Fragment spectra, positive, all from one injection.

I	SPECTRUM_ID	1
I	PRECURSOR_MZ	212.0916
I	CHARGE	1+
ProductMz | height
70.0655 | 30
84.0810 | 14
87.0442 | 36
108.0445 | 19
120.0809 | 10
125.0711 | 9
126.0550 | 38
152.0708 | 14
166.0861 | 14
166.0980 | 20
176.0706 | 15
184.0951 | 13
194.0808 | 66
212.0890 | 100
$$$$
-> Unassigned. Elutes at 21 s.

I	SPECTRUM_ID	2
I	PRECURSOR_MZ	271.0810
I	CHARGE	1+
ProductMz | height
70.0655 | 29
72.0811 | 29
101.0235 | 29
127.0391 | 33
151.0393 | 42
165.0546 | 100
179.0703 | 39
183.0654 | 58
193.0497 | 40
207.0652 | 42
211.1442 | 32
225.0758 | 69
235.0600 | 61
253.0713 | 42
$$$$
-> Level 4: C12H15O7+. Elutes at 42 s.
Peak assignments: 101.0235 = C4H5O3+; 127.0391 = C6H7O3+; 151.0393 = C8H7O3+; 165.0546 = C9H9O3+; 179.0703 = C10H11O3+ (C2H4O4 lost); 183.0654 = C9H11O4+ (C3H4O3 lost); 193.0497 = C10H9O4+ (C2H6O3 lost); 207.0652 = C11H11O4+ (CH2O2 + H2O lost); 225.0758 = C11H13O5+ (CH2O2 lost); 235.0600 = C12H11O5+ (2 H2O lost); 253.0713 = C12H13O6+ (H2O lost)

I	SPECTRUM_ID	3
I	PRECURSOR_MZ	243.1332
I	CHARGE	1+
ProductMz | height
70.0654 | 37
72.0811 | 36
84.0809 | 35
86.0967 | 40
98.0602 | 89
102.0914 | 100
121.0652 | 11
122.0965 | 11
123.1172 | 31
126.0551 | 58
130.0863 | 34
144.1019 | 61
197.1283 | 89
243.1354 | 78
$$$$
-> Formula C11H18N2O4 ([M+H]+), rings plus double bonds: 4. No structure assigned. Elutes at 80 s.
Peak assignments: 70.0654 = C4H8N+; 72.0811 = C4H10N+; 84.0809 = C5H10N+; 86.0967 = C5H12N+; 98.0602 = C5H8NO+; 102.0914 = C5H12NO+; 121.0652 = C8H9O+; 122.0965 = C8H12N+; 123.1172 = C9H15+; 126.0551 = C6H8NO2+; 130.0863 = C6H12NO2+; 144.1019 = C7H14NO2+ (C4H5NO2 lost); 197.1283 = C10H17N2O2+ (CH2O2 lost); 243.1354 = precursor

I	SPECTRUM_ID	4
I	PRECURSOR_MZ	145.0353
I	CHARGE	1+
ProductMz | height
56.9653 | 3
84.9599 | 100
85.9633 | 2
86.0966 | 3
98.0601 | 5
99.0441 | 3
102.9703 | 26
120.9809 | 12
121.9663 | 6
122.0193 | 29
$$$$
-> No confident match or formula. Elutes at 58 s.

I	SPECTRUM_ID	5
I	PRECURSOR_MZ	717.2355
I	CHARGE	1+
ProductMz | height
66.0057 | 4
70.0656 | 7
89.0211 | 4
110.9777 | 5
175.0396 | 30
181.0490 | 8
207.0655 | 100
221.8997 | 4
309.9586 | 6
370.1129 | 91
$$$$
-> Unknown. Elutes at 127 s.
